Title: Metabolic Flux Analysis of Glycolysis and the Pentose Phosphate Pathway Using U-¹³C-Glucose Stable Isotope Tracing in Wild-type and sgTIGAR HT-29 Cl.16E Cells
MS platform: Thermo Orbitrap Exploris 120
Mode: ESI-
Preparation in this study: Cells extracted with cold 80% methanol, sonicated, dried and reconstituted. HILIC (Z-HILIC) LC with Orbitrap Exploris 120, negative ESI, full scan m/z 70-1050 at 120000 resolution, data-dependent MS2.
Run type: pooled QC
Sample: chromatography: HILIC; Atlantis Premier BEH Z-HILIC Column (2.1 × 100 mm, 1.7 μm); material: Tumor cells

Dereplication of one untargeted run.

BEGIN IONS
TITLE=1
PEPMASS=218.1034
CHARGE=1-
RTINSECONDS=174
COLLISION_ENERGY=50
59.0138 7 C2H3O2- (C7H13NO3 lost)
60.0172 2
71.0138 16 C3H3O2- (C6H13NO3 lost)
71.0502 43 C4H7O- (C5H9NO4 lost)
88.0404 100 C3H6NO2- (C6H10O3 lost)
99.0451 8 C5H7O2- (C4H9NO3 lost)
116.0715 4
129.0561 2
146.0823 61 C6H12NO3- (C3H4O2 lost)
201.0721 10
202.0788 38
203.0871 29
218.1036 21 C9H16NO5- (precursor)
END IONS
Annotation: Composition C9H16NO5-; not identified further. (p = 0.99)

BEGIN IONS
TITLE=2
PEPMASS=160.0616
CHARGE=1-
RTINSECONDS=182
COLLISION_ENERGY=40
61.9884 5
62.0058 4
66.0099 11
70.0300 5 C3H4NO- (C3H6O3 lost)
72.0457 21 C3H6NO- (C3H4O3 lost)
74.0248 100 C2H4NO2- (C4H6O2 lost)
94.8695 3
98.0249 33 C4H4NO2- (C2H6O2 lost)
98.0612 5 C5H8NO- (CH2O3 lost)
115.9493 5
116.0354 34 C4H6NO3- (C2H4O lost)
116.9287 26
117.0209 4
117.9288 9
133.0269 46
160.0621 8 C6H10NO4- (precursor)
END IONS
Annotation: Composition C6H10NO4-; not identified further. Likely class: Carboxylic acids and derivatives. (p = 1.00)

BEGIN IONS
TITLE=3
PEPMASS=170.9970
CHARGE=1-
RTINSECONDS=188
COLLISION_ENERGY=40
59.0138 8 C2H3O2- (CH4O4S lost)
66.0097 14
89.0245 100 C3H5O3- (H2O3S lost)
96.9602 56 HO4S- (C3H6O2 lost)
127.0764 9
130.9836 8
149.1107 8
170.9977 60 C3H7O6S- (precursor)
END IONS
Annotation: Composition C3H7O6S-; not identified further. (p = 0.95)

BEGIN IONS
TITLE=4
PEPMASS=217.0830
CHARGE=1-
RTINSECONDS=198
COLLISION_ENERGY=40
59.0139 100 C2H3O2- (C6H10N2O3 lost)
74.0248 5 C2H4NO2- (C6H9NO3 lost)
88.0407 2
101.0721 9 C4H9N2O- (C4H4O4 lost)
113.0719 6 C5H9N2O- (C3H4O4 lost)
155.0822 3
174.9926 30
187.0724 5 C7H11N2O4- (CH2O lost)
201.0720 9
202.0788 31
203.0867 25
END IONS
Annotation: C8H13N2O5-; most likely C8H14N2O5 as [M-H]-. No structure assigned. (p = 0.99).
Structure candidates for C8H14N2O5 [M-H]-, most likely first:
  CC(=O)OCC(NC(=O)C(C)N)C(=O)O (in silico) (0.13)
  other (0.87)

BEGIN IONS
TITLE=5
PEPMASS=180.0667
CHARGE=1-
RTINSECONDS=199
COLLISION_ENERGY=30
72.0092 17 C2H2NO2- (C7H8O lost)
74.0248 5 C2H4NO2- glycinate
93.0347 12 C6H5O- (piece *c1ccc(O)cc1)
106.0426 3
107.0504 1 C7H7O- (piece *Cc1ccc(O)cc1)
119.0504 34 C8H7O- (CH3NO2 lost)
134.0612 1 C8H8NO- (CH2O2 lost)
136.0769 2 C8H10NO- (CO2 lost)
162.0561 1 C9H8NO2- (H2O lost)
163.0402 47 C9H7O3- (NH3 lost)
180.0668 100 C9H10NO3- (precursor)
END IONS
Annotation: Tyrosine, C9H11NO3, [M-H]-, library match (level 2). SMILES NC(Cc1ccc(O)cc1)C(=O)O A positional isomer or stereoisomer could give the same spectrum.

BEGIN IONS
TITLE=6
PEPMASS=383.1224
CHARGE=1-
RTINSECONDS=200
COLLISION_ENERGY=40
72.0093 9 C2H2NO2-
74.0250 2
93.0349 5 C6H5O- (piece *c1ccc(O)cc1)
106.0427 5
107.0505 6
119.0506 14 C8H7O-
163.0405 22 C9H7O3- (piece *C(Cc1ccc(O)cc1)C(=O)O)
180.0670 100 C9H10NO3-
201.0727 3
202.0492 28 C9H9NNaO3- (C9H11NO3 lost)
202.0788 11
203.0873 9
220.0589 2
383.1234 29 C18H20N2NaO6- (precursor)
END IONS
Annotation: Neutral formula C9H11NO3 ([2M+Na-2H]-); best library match Tyrosine, SMILES NC(Cc1ccc(O)cc1)C(=O)O. (Carboxylic acids and derivatives)

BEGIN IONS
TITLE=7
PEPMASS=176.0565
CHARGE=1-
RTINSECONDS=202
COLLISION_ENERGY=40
74.0248 16 C2H4NO2- (C4H6O3 lost)
84.0053 12
89.0246 13 C3H5O3- (C3H5NO2 lost)
102.0563 32 C4H8NO2- (C2H2O3 lost)
103.9944 10
110.8914 14
114.0564 27 C5H8NO2- (CH2O3 lost)
146.0457 100 C5H8NO4- (CH2O lost)
154.9291 10
176.0573 45 C6H10NO5- (precursor)
END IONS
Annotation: C6H10NO5-; most likely C6H11NO5 as [M-H]-. No structure assigned. Likely class: Carboxylic acids and derivatives. (p = 0.91).
Structure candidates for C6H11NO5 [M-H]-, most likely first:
  3-hydroxy-2-[[(2S)-2-hydroxypropanoyl]amino]propanoic acid, CC(O)C(=O)NC(CO)C(=O)O (in silico) (0.15)
  CC(NC(CO)C(=O)O)C(=O)O (in silico) (0.04)
  2-(carboxymethylamino)-3-hydroxybutanoic acid, CC(O)C(NCC(=O)O)C(=O)O (0.04)
  other (0.77)

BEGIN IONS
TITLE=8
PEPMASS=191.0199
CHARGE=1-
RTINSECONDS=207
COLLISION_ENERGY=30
57.0346 5 C3H5O- (C3H2O6 lost)
73.0644 4
85.0293 28 C4H5O2- (C2H2O5 lost)
87.0088 51 C3H3O3- (C3H4O4 lost)
111.0088 100 C5H3O3- (CH4O4 lost)
129.0193 8 C5H5O4- (CH2O3 lost)
144.8663 10
154.9158 25
191.0203 25 C6H7O7- (precursor)
END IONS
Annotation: Neutral formula C6H8O7 ([M-H]-); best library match Citric acid, SMILES C(C(=O)O)C(O)(CC(=O)O)C(=O)O.

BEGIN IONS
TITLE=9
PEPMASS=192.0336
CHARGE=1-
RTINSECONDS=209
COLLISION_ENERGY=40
62.9912 35 CH3OS- (C5H7NO3 lost)
84.0452 100 C4H6NO- (C2H4O3S lost)
91.0558 15
98.0248 50 C4H4NO2- (C2H6O2S lost)
101.0116 21
128.0354 48 C5H6NO3- (CH4OS lost)
156.8480 17
162.1664 15
177.0108 23
192.0334 55 C6H10NO4S- (precursor)
END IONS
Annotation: C6H10NO4S-; most likely C6H11NO4S as [M-H]-. No structure assigned. Likely class: Carboxylic acids and derivatives. (p = 0.97).
Structure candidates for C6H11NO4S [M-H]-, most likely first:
  2-acetamido-3-methylsulfinylpropanoic acid, CC(=O)NC(C[S+](C)[O-])C(=O)O (0.28)
  2-formamido-4-methylsulfinylbutanoic acid, CS(=O)CCC(NC=O)C(=O)O (in silico) (0.06)
  other (0.66)

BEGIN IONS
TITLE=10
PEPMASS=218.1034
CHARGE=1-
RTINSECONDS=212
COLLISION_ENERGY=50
59.0140 3
71.0140 17 C3H3O2- (C6H13NO3 lost)
71.0503 41 C4H7O- (C5H9NO4 lost)
88.0404 100 C3H6NO2- (C6H10O3 lost)
99.0450 11 C5H7O2- (C4H9NO3 lost)
116.0719 4
146.0824 56 C6H12NO3- (C3H4O2 lost)
201.0716 6
202.0788 25
203.0869 23
218.1041 19 C9H16NO5- (precursor)
END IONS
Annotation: C9H16NO5-; most likely C9H17NO5 as [M-H]-. No structure assigned. (p = 0.98).
Structure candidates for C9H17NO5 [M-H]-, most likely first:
  pantothenic acid, CC(C)(CO)C(O)C(=O)NCCC(=O)O (0.30)
  CC(C)(CO)C(O)C(=O)OCCC(N)=O (0.04)
  other (0.66)

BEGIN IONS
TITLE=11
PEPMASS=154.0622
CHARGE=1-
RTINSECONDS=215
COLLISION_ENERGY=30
93.0458 23 C5H5N2- (CH3NO2 lost)
137.0350 27 C6H5N2O2- (NH3 lost)
154.0638 100 C6H8N3O2- (precursor)
END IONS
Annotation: Composition C6H8N3O2-; not identified further. Likely class: Carboxylic acids and derivatives. (p = 1.00)

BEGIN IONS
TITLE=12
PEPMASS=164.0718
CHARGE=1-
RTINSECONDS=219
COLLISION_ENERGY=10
72.0092 8 C2H2NO2- (C7H8 lost)
147.0453 30 C9H7O2- (NH3 lost)
164.0719 100 C9H10NO2- (precursor)
END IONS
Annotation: Phenylalanine, NC(Cc1ccccc1)C(=O)O; C9H11NO2, [M-H]-. No standard was run. Likely class: Carboxylic acids and derivatives. (p = 0.97).
Structure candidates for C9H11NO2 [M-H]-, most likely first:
  Phenylalanine, NC(Cc1ccccc1)C(=O)O (0.97)
  other (0.03)

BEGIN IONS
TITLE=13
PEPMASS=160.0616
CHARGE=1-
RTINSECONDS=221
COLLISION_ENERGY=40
50.9959 3
59.0141 9 C2H3O2- (C4H7NO2 lost)
61.9884 42
66.0099 8
72.0092 100 C2H2NO2- (C4H8O2 lost)
85.0291 4
98.0613 10 C5H8NO- (CH2O3 lost)
116.0354 9 C4H6NO3- (C2H4O lost)
118.0161 4
133.0272 40
160.0615 10 C6H10NO4- (precursor)
END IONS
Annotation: Composition C6H10NO4-; not identified further. Likely class: Carboxylic acids and derivatives. (p = 1.00)

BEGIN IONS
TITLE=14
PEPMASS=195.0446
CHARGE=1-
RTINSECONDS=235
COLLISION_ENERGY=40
68.9960 16
79.9576 36
80.9656 10 HO3S- (C5H10N2O lost)
101.0023 9
106.9814 14 C2H3O3S- (C3H8N2O lost)
112.9862 12
195.0449 100 C5H11N2O4S- (precursor)
END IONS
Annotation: C5H11N2O4S-; most likely C5H12N2O4S as [M-H]-. No structure assigned. (p = 0.98).
Structure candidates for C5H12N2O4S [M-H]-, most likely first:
  2-(2-aminopropanoylamino)ethanesulfonic acid, CC(N)C(=O)NCCS(=O)(=O)O (0.30)
  CCCN(CCS(=O)(=O)O)N=O (in silico) (0.04)
  other (0.66)

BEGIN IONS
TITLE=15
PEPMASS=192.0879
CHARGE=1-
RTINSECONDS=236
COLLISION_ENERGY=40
59.0140 33 C2H3O2- (C5H11NO3 lost)
82.0660 100 C5H8N- (C2H6O5 lost)
100.9646 23
118.0510 42 C4H8NO3- (C3H6O2 lost)
128.1330 22
174.0775 45 C7H12NO4- (H2O lost)
192.0873 71 C7H14NO5- (precursor)
END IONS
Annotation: Ion formula probably C7H14NO5-. (p = 0.88)

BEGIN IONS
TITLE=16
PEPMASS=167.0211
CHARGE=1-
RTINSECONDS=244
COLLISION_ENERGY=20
68.9960 4
124.0154 19 C4H2N3O2- (HNCO lost)
148.9737 6
167.0211 100 C5H3N4O3- (precursor)
END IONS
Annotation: C5H3N4O3-; most likely C5H4N4O3 as [M-H]-. No structure assigned. (p = 0.96).
Structure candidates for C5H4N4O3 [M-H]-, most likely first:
  Uric acid, O=c1[nH]c(=O)c2[nH]c(O)nc2[nH]1 (0.21)
  3-oxido-3,9-dihydropurin-3-ium-2,6-dione, O=C1NC(=O)[NH+]([O-])c2[nH]cnc21 (0.05)
  other (0.74)

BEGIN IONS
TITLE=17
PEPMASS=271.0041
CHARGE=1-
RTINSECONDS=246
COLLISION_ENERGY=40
79.9573 11
124.0073 100 C2H6NO3S- (C2H6NNaO3S lost)
202.0788 2
203.0869 2
271.0039 2 C4H12N2NaO6S2- (precursor)
END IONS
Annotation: Composition C4H12N2NaO6S2-; not identified further. Another ion of the same compound would help confirm this. (p = 0.96)

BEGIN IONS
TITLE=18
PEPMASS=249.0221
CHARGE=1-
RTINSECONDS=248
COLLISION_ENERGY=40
79.9574 18
124.0075 100 C2H6NO3S- (C2H7NO3S lost)
201.0717 7
202.0788 21
203.0871 16
END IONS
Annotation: Composition C4H13N2O6S2-; not identified further. (p = 0.97)

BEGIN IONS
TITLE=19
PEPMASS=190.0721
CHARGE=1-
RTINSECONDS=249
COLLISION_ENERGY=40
61.9882 24
74.0255 30 C2H4NO2- (C5H8O3 lost)
83.0864 22 C6H11- (CHNO5 lost)
84.0455 44 C4H6NO- (C3H6O4 lost)
88.0405 100 C3H6NO2- (C4H6O3 lost)
104.0357 32 C3H6NO3- (C4H6O2 lost)
160.0618 39 C6H10NO4- (CH2O lost)
188.0625 27
190.0723 62 C7H12NO5- (precursor)
END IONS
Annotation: Composition C7H12NO5-; not identified further. Likely class: Carboxylic acids and derivatives. (p = 0.99)

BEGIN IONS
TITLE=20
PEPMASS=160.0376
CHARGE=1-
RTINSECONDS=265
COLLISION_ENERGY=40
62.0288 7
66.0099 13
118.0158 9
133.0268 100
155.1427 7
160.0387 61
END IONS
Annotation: C5H2N7-; most likely C5H3N7 as [M-H]-. No structure assigned. (p = 0.99).
Structure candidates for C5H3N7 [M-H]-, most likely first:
  N#CNc1nc(N)nc(C#N)n1 (in silico) (0.13)
  [4-(cyanoamino)-1,3,5-triazin-2-yl]cyanamide, N#CNc1ncnc(NC#N)n1 (0.06)
  N#Cc1nnc2ncnn2c1N (0.04)
  N#Cc1nc(-n2cnnc2)n[nH]1 (in silico) (0.03)
  other (0.74)

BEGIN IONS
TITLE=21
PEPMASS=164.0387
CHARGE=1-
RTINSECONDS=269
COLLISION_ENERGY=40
62.9911 100 CH3OS- (C4H7NO2 lost)
63.9626 10
64.9703 4
72.0093 7 C2H2NO2- (C3H8OS lost)
76.9704 14 CHO2S- (C4H9NO lost)
77.9782 6
79.9575 8
80.9655 3 HO3S- (C5H9N lost)
100.0404 37 C4H6NO2- (CH4OS lost)
122.0358 2
147.0453 10
149.0156 7
164.0387 39 C5H10NO3S- (precursor)
END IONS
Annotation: Formula C5H11NO3S, ion [M-H]-. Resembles Methionine sulfoxide (C[S+]([O-])CCC(N)C(=O)O) but not peak for peak; possibly an isomer. Class: Organic acids and derivatives > Carboxylic acids and derivatives.

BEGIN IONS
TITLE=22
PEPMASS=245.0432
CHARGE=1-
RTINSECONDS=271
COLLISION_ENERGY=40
78.9591 100 O3P- (C6H14O5 lost)
96.9697 8 H2O4P- (C6H12O4 lost)
152.9959 81 C3H6O5P- (C3H8O3 lost)
171.0064 38 C3H8O6P- (C3H6O2 lost)
201.0714 6
202.0788 18
203.0872 13
245.0432 71 C6H14O8P- (precursor)
END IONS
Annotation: Composition C6H14O8P-; not identified further. (p = 1.00)
